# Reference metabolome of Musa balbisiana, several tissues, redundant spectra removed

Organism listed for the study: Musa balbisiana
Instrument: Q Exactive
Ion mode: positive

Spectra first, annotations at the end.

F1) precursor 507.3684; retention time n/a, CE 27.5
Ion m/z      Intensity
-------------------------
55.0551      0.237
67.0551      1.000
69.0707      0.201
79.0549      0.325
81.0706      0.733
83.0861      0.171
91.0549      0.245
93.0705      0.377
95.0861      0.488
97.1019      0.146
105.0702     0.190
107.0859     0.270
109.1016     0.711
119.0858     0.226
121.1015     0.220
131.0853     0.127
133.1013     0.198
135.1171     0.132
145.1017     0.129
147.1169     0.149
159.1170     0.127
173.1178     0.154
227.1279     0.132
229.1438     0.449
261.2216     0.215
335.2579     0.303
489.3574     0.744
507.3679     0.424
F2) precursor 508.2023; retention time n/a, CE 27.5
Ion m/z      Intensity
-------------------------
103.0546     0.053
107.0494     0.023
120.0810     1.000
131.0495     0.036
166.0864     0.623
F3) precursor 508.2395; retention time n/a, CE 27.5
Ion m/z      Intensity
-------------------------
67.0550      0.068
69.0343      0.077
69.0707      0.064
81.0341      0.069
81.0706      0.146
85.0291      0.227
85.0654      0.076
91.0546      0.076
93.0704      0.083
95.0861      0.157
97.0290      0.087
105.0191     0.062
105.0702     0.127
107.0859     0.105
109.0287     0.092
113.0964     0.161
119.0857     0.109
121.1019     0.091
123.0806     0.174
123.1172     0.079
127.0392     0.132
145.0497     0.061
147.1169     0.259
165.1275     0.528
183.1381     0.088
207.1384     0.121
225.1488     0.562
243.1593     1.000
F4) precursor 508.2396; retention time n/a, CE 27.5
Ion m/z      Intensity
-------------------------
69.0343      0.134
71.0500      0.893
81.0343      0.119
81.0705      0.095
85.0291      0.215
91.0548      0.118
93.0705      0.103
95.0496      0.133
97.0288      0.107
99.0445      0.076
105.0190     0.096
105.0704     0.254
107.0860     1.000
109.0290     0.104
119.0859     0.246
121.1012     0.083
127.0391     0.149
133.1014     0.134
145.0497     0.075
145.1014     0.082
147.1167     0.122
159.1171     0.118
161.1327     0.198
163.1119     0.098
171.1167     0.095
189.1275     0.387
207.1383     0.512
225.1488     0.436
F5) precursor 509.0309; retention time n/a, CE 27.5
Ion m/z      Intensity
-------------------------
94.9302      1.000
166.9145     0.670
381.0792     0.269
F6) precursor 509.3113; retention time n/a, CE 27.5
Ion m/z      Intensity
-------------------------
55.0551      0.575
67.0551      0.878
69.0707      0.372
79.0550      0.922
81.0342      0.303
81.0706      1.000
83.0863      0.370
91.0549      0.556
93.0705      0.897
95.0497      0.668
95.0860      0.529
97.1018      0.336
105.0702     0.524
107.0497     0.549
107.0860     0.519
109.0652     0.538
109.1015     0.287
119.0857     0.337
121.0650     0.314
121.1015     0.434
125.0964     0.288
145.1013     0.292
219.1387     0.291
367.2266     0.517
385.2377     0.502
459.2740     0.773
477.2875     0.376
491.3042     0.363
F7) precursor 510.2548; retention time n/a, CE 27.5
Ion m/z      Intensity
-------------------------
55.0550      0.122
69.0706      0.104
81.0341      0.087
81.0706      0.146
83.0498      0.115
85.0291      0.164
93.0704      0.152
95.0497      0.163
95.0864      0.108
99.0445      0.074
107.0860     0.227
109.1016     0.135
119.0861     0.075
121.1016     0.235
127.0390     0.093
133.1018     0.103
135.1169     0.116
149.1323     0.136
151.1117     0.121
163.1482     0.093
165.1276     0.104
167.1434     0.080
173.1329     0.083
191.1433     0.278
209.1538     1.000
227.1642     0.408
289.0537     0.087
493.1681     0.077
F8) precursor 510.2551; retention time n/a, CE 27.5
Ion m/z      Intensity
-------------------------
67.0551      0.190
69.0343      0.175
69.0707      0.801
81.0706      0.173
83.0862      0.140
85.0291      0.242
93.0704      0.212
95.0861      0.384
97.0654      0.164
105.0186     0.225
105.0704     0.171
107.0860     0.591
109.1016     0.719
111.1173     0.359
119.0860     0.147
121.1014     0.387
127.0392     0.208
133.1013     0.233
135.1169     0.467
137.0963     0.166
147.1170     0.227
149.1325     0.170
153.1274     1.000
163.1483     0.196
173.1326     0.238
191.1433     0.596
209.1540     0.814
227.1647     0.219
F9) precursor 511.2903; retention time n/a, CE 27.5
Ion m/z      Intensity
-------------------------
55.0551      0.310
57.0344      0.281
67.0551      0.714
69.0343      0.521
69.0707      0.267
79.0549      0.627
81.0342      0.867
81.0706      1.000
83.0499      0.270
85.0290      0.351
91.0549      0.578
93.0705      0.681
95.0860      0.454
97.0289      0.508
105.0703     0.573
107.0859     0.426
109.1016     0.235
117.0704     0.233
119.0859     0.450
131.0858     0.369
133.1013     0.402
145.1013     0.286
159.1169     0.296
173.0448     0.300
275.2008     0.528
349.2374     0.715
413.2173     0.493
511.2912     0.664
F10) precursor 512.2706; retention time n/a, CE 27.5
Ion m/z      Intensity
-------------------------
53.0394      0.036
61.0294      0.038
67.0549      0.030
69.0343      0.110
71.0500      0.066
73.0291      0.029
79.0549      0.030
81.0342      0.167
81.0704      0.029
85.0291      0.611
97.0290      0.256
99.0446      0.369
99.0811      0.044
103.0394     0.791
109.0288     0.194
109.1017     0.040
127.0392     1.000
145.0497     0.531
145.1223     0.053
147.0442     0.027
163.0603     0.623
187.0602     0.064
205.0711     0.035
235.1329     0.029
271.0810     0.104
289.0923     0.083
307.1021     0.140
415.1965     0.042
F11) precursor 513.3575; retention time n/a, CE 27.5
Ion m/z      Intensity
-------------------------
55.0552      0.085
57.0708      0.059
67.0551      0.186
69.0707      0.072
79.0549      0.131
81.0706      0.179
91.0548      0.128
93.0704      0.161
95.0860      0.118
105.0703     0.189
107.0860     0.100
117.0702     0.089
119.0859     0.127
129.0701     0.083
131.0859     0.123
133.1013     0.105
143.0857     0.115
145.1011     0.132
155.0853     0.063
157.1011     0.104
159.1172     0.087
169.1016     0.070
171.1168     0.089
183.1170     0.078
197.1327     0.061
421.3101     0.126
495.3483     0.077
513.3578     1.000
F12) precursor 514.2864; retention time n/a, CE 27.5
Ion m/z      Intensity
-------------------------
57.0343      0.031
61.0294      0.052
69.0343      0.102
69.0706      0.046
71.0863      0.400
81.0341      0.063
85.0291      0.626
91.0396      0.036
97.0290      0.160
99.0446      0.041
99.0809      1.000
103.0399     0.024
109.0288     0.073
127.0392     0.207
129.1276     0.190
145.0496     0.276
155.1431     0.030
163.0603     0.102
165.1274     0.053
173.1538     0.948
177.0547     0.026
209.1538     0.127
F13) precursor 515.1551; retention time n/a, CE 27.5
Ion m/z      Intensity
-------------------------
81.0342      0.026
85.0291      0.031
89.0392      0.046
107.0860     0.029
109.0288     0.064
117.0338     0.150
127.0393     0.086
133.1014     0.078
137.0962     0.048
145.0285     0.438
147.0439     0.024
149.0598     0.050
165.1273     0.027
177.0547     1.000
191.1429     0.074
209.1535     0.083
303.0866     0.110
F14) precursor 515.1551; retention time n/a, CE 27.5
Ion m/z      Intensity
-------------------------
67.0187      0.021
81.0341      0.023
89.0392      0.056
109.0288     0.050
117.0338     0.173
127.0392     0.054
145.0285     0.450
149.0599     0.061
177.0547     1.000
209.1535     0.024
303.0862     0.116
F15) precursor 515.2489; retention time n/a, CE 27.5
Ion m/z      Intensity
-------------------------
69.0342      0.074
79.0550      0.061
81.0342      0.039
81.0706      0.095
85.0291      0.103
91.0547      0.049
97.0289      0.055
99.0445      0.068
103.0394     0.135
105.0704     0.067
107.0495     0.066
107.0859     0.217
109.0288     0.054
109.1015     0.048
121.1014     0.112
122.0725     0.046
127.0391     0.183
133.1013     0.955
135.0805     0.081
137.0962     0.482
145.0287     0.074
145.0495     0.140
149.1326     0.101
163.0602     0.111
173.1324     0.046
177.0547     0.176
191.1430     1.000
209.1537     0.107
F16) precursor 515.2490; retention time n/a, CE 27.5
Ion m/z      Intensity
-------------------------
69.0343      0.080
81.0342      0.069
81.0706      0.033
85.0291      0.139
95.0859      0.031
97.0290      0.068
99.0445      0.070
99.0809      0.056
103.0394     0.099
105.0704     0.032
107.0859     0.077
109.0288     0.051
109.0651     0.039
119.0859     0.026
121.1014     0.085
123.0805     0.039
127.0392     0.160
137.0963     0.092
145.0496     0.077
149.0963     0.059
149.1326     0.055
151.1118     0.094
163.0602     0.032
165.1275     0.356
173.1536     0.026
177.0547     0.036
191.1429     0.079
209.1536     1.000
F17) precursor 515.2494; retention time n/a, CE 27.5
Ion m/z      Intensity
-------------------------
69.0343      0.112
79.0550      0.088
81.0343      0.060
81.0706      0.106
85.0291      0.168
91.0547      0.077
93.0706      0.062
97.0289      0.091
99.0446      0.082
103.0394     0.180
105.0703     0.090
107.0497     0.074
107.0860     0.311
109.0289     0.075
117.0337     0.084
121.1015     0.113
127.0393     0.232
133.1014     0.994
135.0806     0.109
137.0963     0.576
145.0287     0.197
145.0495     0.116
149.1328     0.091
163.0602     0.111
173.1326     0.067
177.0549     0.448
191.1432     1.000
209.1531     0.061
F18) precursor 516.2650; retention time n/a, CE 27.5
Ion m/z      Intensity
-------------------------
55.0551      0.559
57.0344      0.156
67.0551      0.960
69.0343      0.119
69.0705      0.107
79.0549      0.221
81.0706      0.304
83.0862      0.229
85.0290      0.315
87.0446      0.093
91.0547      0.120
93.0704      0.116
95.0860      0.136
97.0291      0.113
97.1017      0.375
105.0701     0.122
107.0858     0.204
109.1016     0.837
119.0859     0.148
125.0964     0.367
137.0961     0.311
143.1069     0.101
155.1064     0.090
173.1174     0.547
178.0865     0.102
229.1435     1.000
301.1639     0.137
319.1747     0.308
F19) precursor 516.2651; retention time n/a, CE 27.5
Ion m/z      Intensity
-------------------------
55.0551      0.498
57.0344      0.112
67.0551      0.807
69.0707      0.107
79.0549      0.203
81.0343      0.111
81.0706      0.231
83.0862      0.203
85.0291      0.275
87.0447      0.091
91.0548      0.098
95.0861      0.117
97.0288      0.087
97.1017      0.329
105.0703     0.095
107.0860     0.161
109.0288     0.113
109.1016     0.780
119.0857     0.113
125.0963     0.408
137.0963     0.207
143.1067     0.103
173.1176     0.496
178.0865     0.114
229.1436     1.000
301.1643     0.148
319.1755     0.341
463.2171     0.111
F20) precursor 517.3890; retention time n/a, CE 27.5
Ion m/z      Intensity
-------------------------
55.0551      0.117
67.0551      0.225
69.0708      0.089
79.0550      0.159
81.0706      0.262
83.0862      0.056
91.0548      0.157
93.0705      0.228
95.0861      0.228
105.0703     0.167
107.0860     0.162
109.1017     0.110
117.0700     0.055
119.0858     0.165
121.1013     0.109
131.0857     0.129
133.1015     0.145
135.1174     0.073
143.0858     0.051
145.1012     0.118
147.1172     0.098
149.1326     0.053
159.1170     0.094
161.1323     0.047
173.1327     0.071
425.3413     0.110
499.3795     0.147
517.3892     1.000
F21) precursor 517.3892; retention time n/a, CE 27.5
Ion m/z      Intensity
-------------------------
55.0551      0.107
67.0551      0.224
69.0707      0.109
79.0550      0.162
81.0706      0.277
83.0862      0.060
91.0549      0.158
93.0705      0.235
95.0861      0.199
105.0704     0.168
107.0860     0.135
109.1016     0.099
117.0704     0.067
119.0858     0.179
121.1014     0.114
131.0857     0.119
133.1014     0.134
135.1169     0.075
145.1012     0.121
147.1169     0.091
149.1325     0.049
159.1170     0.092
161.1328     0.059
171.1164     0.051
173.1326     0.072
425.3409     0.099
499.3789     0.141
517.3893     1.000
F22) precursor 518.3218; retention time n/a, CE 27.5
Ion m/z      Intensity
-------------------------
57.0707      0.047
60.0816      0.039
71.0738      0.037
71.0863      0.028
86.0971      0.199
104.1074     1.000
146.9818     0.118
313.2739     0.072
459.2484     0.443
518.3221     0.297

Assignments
F1 (507.3684): Ion formula C30H51O6+; adduct and structure open.
Annotated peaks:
55.0551 C4H7+
67.0551 C5H7+
69.0707 C5H9+
79.0549 C6H7+
81.0706 C6H9+
83.0861 C6H11+
91.0549 C7H7+
93.0705 C7H9+
95.0861 C7H11+
97.1019 C7H13+
105.0702 C8H9+
107.0859 C8H11+
109.1016 C8H13+
119.0858 C9H11+
121.1015 C9H13+
131.0853 C10H11+
133.1013 C10H13+
135.1171 C10H15+
145.1017 C11H13+
147.1169 C11H15+
159.1170 C12H15+
173.1178 C9H17O3+
227.1279 C12H19O4+
229.1438 C12H21O4+
261.2216 C18H29O+
335.2579 C21H35O3+
489.3574 C30H49O5+ (H2O lost)
507.3679 C30H51O6+ (precursor)
F2 (508.2023): Precursor ion composition C21H34NO13+; no structure assigned.
Annotated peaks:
103.0546 C8H7+
166.0864 C9H12NO2+
F3 (508.2395): C22H38NO12+; most likely C22H34O12 as [M+NH4]+. No structure assigned. Confidence 0.79.
Annotated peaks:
67.0550 C5H7+
69.0343 C4H5O+
69.0707 C5H9+
81.0341 C5H5O+
81.0706 C6H9+
85.0291 C4H5O2+
85.0654 C5H9O+
91.0546 C7H7+
93.0704 C7H9+
95.0861 C7H11+
97.0290 C5H5O2+
105.0191 C3H5O4+
105.0702 C8H9+
107.0859 C8H11+
109.0287 C6H5O2+
113.0964 C7H13O+
119.0857 C9H11+
121.1019 C9H13+
123.0806 C8H11O+
123.1172 C9H15+
127.0392 C6H7O3+
145.0497 C6H9O4+
147.1169 C11H15+
165.1275 C11H17O+
183.1381 C11H19O2+
207.1384 C13H19O2+
225.1488 C13H21O3+
243.1593 C13H23O4+
F4 (508.2396): C22H38NO12+; most likely C22H34O12 as [M+NH4]+. No structure assigned.
Annotated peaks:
69.0343 C4H5O+
71.0500 C4H7O+
81.0343 C5H5O+
81.0705 C6H9+
85.0291 C4H5O2+
91.0548 C7H7+
93.0705 C7H9+
95.0496 C6H7O+
97.0288 C5H5O2+
99.0445 C5H7O2+
105.0190 C3H5O4+
105.0704 C8H9+
107.0860 C8H11+
109.0290 C6H5O2+
119.0859 C9H11+
121.1012 C9H13+
127.0391 C6H7O3+
133.1014 C10H13+
145.0497 C6H9O4+
145.1014 C11H13+
147.1167 C11H15+
159.1171 C12H15+
161.1327 C12H17+
163.1119 C11H15O+
171.1167 C13H15+
189.1275 C13H17O+
207.1383 C13H19O2+
225.1488 C13H21O3+
F5 (509.0309): Unknown.
F6 (509.3113): Tentative composition C28H45O8+. Confidence 0.78.
Annotated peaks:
55.0551 C4H7+
67.0551 C5H7+
69.0707 C5H9+
79.0550 C6H7+
81.0342 C5H5O+
81.0706 C6H9+
83.0863 C6H11+
91.0549 C7H7+
93.0705 C7H9+
95.0497 C6H7O+
95.0860 C7H11+
97.1018 C7H13+
105.0702 C8H9+
107.0497 C7H7O+
107.0860 C8H11+
109.0652 C7H9O+
109.1015 C8H13+
119.0857 C9H11+
121.0650 C8H9O+
121.1015 C9H13+
125.0964 C8H13O+
145.1013 C11H13+
219.1387 C14H19O2+
459.2740 C27H39O6+ (CH6O2 lost)
477.2875 C27H41O7+ (CH4O lost)
F7 (510.2548): C22H40NO12+; most likely C22H36O12 as [M+NH4]+. No structure assigned. Confidence 0.91.
Annotated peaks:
55.0550 C4H7+
69.0706 C5H9+
81.0341 C5H5O+
81.0706 C6H9+
83.0498 C5H7O+
85.0291 C4H5O2+
93.0704 C7H9+
95.0497 C6H7O+
95.0864 C7H11+
99.0445 C5H7O2+
107.0860 C8H11+
109.1016 C8H13+
119.0861 C9H11+
121.1016 C9H13+
127.0390 C6H7O3+
133.1018 C10H13+
135.1169 C10H15+
149.1323 C11H17+
151.1117 C10H15O+
163.1482 C12H19+
165.1276 C11H17O+
167.1434 C11H19O+
173.1329 C13H17+
191.1433 C13H19O+
209.1538 C13H21O2+
227.1642 C13H23O3+
F8 (510.2551): C22H40NO12+; most likely C22H36O12 as [M+NH4]+. No structure assigned. Confidence 0.96.
Annotated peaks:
67.0551 C5H7+
69.0343 C4H5O+
69.0707 C5H9+
81.0706 C6H9+
83.0862 C6H11+
85.0291 C4H5O2+
93.0704 C7H9+
95.0861 C7H11+
97.0654 C6H9O+
105.0186 C3H5O4+
105.0704 C8H9+
107.0860 C8H11+
109.1016 C8H13+
111.1173 C8H15+
119.0860 C9H11+
121.1014 C9H13+
127.0392 C6H7O3+
133.1013 C10H13+
135.1169 C10H15+
137.0963 C9H13O+
147.1170 C11H15+
149.1325 C11H17+
153.1274 C10H17O+
163.1483 C12H19+
173.1326 C13H17+
191.1433 C13H19O+
209.1540 C13H21O2+
227.1647 C13H23O3+
F9 (511.2903): Tentative composition C27H43O9+. Confidence 0.81.
Annotated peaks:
55.0551 C4H7+
57.0344 C3H5O+
67.0551 C5H7+
69.0343 C4H5O+
69.0707 C5H9+
79.0549 C6H7+
81.0342 C5H5O+
81.0706 C6H9+
83.0499 C5H7O+
85.0290 C4H5O2+
91.0549 C7H7+
93.0705 C7H9+
95.0860 C7H11+
97.0289 C5H5O2+
105.0703 C8H9+
107.0859 C8H11+
109.1016 C8H13+
117.0704 C9H9+
119.0859 C9H11+
131.0858 C10H11+
133.1013 C10H13+
145.1013 C11H13+
159.1169 C12H15+
173.0448 C7H9O5+
275.2008 C18H27O2+
349.2374 C21H33O4+
413.2173 C21H33O8+ (C6H10O lost)
511.2912 C27H43O9+ (precursor)
F10 (512.2706): C22H42NO12+; most likely C22H38O12 as [M+NH4]+. No structure assigned.
Annotated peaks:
69.0343 C4H5O+
71.0500 C4H7O+
81.0342 C5H5O+
85.0291 C4H5O2+
97.0290 C5H5O2+
99.0446 C5H7O2+
99.0811 C6H11O+
103.0394 C4H7O3+
109.0288 C6H5O2+
109.1017 C8H13+
127.0392 C6H7O3+
145.0497 C6H9O4+
145.1223 C8H17O2+
163.0603 C6H11O5+
187.0602 C8H11O5+
271.0810 C12H15O7+
307.1021 C12H19O9+
415.1965 C20H31O9+ (C2H11NO3 lost)
F11 (513.3575): Ion formula C32H49O5+; adduct and structure open. Confidence 0.99.
Annotated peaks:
55.0552 C4H7+
57.0708 C4H9+
67.0551 C5H7+
69.0707 C5H9+
79.0549 C6H7+
81.0706 C6H9+
91.0548 C7H7+
93.0704 C7H9+
95.0860 C7H11+
105.0703 C8H9+
107.0860 C8H11+
117.0702 C9H9+
119.0859 C9H11+
129.0701 C10H9+
131.0859 C10H11+
133.1013 C10H13+
143.0857 C11H11+
145.1011 C11H13+
155.0853 C12H11+
157.1011 C12H13+
159.1172 C12H15+
169.1016 C13H13+
171.1168 C13H15+
183.1170 C14H15+
197.1327 C15H17+
421.3101 C29H41O2+ (C3H8O3 lost)
495.3483 C32H47O4+ (H2O lost)
513.3578 C32H49O5+ (precursor)
F12 (514.2864): C22H44NO12+; most likely C22H40O12 as [M+NH4]+. No structure assigned. Likely class: Fatty Acyls.
Annotated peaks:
61.0294 C2H5O2+
69.0343 C4H5O+
69.0706 C5H9+
71.0863 C5H11+
81.0341 C5H5O+
85.0291 C4H5O2+
97.0290 C5H5O2+
99.0446 C5H7O2+
99.0809 C6H11O+
109.0288 C6H5O2+
127.0392 C6H7O3+
129.1276 C8H17O+
145.0496 C6H9O4+
163.0603 C6H11O5+
165.1274 C11H17O+
173.1538 C10H21O2+
209.1538 C13H21O2+
F13 (515.1551): Tentative composition C26H27O11+.
Annotated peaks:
89.0392 C7H5+
109.0288 C6H5O2+
117.0338 C8H5O+
127.0393 C6H7O3+
133.1014 C10H13+
137.0962 C9H13O+
145.0285 C9H5O2+
149.0598 C9H9O2+
177.0547 C10H9O3+
191.1429 C13H19O+
303.0866 C16H15O6+
F14 (515.1551): Tentative composition C26H27O11+.
Annotated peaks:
89.0392 C7H5+
109.0288 C6H5O2+
117.0338 C8H5O+
127.0392 C6H7O3+
145.0285 C9H5O2+
149.0599 C9H9O2+
177.0547 C10H9O3+
303.0862 C16H15O6+
F15 (515.2489): Level 3: related to the [M+H]+ ion of Salvionoside B, CC1=CC(=O)CC(C)(C)C1C=CC(C)OC1OC(CO)C(O)C(O)C1OC1OCC(O)(CO)C1O, with +C (+12.0000 Da). Likely C25H38O11, observed as [M+H]+. Treat the relationship as a lead only.
Annotated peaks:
69.0342 C4H5O+
79.0550 C6H7+
81.0342 C5H5O+
81.0706 C6H9+
91.0547 C7H7+
105.0704 C8H9+
107.0495 C7H7O+
107.0859 C8H11+
109.1015 C8H13+
121.1014 C9H13+
133.1013 C10H13+
135.0805 C9H11O+
137.0962 C9H13O+
149.1326 C11H17+
173.1324 C13H17+
191.1430 C13H19O+
209.1537 C13H21O2+
F16 (515.2490): Ion formula C25H39O11+; adduct and structure open. Likely class: Saccharolipids.
Annotated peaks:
69.0343 C4H5O+
81.0342 C5H5O+
85.0291 C4H5O2+
97.0290 C5H5O2+
99.0445 C5H7O2+
99.0809 C6H11O+
103.0394 C4H7O3+
107.0859 C8H11+
109.0288 C6H5O2+
121.1014 C9H13+
127.0392 C6H7O3+
137.0963 C9H13O+
145.0496 C6H9O4+
149.0963 C10H13O+
149.1326 C11H17+
151.1118 C10H15O+
165.1275 C11H17O+
191.1429 C13H19O+
209.1536 C13H21O2+
F17 (515.2494): Ion formula C25H39O11+; adduct and structure open.
Annotated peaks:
69.0343 C4H5O+
79.0550 C6H7+
81.0343 C5H5O+
81.0706 C6H9+
85.0291 C4H5O2+
91.0547 C7H7+
93.0706 C7H9+
97.0289 C5H5O2+
99.0446 C5H7O2+
103.0394 C4H7O3+
105.0703 C8H9+
107.0497 C7H7O+
107.0860 C8H11+
109.0289 C6H5O2+
117.0337 C8H5O+
121.1015 C9H13+
127.0393 C6H7O3+
133.1014 C10H13+
135.0806 C9H11O+
137.0963 C9H13O+
145.0287 C9H5O2+
145.0495 C6H9O4+
149.1328 C11H17+
163.0602 C6H11O5+
173.1326 C13H17+
177.0549 C10H9O3+
191.1432 C13H19O+
F18 (516.2650): C21H42NO13+; most likely C21H38O13 as [M+NH4]+. No structure assigned. Confidence 0.92.
Annotated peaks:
55.0551 C4H7+
57.0344 C3H5O+
67.0551 C5H7+
69.0343 C4H5O+
69.0705 C5H9+
79.0549 C6H7+
81.0706 C6H9+
83.0862 C6H11+
85.0290 C4H5O2+
87.0446 C4H7O2+
91.0547 C7H7+
93.0704 C7H9+
95.0860 C7H11+
97.0291 C5H5O2+
97.1017 C7H13+
105.0701 C8H9+
107.0858 C8H11+
109.1016 C8H13+
119.0859 C9H11+
125.0964 C8H13O+
137.0961 C9H13O+
143.1069 C8H15O2+
155.1064 C9H15O2+
173.1174 C9H17O3+
178.0865 C10H12NO2+
229.1435 C12H21O4+
319.1747 C15H27O7+
F19 (516.2651): C21H42NO13+; most likely C21H38O13 as [M+NH4]+. No structure assigned. Confidence 0.92.
Annotated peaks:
55.0551 C4H7+
57.0344 C3H5O+
67.0551 C5H7+
69.0707 C5H9+
79.0549 C6H7+
81.0343 C5H5O+
81.0706 C6H9+
83.0862 C6H11+
85.0291 C4H5O2+
87.0447 C4H7O2+
91.0548 C7H7+
95.0861 C7H11+
97.0288 C5H5O2+
97.1017 C7H13+
105.0703 C8H9+
107.0860 C8H11+
109.0288 C6H5O2+
109.1016 C8H13+
119.0857 C9H11+
125.0963 C8H13O+
137.0963 C9H13O+
143.1067 C8H15O2+
173.1176 C9H17O3+
178.0865 C10H12NO2+
229.1436 C12H21O4+
319.1755 C15H27O7+
463.2171 C21H35O11+ (2 H2O + NH3 lost)
F20 (517.3890): Ion formula C32H53O5+; adduct and structure open. Confidence 0.98.
Annotated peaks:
55.0551 C4H7+
67.0551 C5H7+
69.0708 C5H9+
79.0550 C6H7+
81.0706 C6H9+
83.0862 C6H11+
91.0548 C7H7+
93.0705 C7H9+
95.0861 C7H11+
105.0703 C8H9+
107.0860 C8H11+
109.1017 C8H13+
117.0700 C9H9+
119.0858 C9H11+
121.1013 C9H13+
131.0857 C10H11+
133.1015 C10H13+
135.1174 C10H15+
143.0858 C11H11+
145.1012 C11H13+
147.1172 C11H15+
149.1326 C11H17+
159.1170 C12H15+
161.1323 C12H17+
173.1327 C13H17+
425.3413 C29H45O2+ (C3H8O3 lost)
499.3795 C32H51O4+ (H2O lost)
517.3892 C32H53O5+ (precursor)
F21 (517.3892): Ion formula C32H53O5+; adduct and structure open. Confidence 0.98.
Annotated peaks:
55.0551 C4H7+
67.0551 C5H7+
69.0707 C5H9+
79.0550 C6H7+
81.0706 C6H9+
83.0862 C6H11+
91.0549 C7H7+
93.0705 C7H9+
95.0861 C7H11+
105.0704 C8H9+
107.0860 C8H11+
109.1016 C8H13+
117.0704 C9H9+
119.0858 C9H11+
121.1014 C9H13+
131.0857 C10H11+
133.1014 C10H13+
135.1169 C10H15+
145.1012 C11H13+
147.1169 C11H15+
149.1325 C11H17+
159.1170 C12H15+
161.1328 C12H17+
171.1164 C13H15+
173.1326 C13H17+
425.3409 C29H45O2+ (C3H8O3 lost)
499.3789 C32H51O4+ (H2O lost)
517.3893 C32H53O5+ (precursor)
F22 (518.3218): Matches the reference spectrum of LPC 16:0: C24H50NO7P, ion [M+Na]+.
Annotated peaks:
57.0707 C4H9+
60.0816 C3H10N+
71.0863 C5H11+
86.0971 C5H12N+
104.1074 C5H14NO+
146.9818 C2H5NaO4P+
313.2739 C19H37O3+
459.2484 C21H41NaO7P+ (C3H9N lost)
518.3221 C24H50NNaO7P+ (precursor)
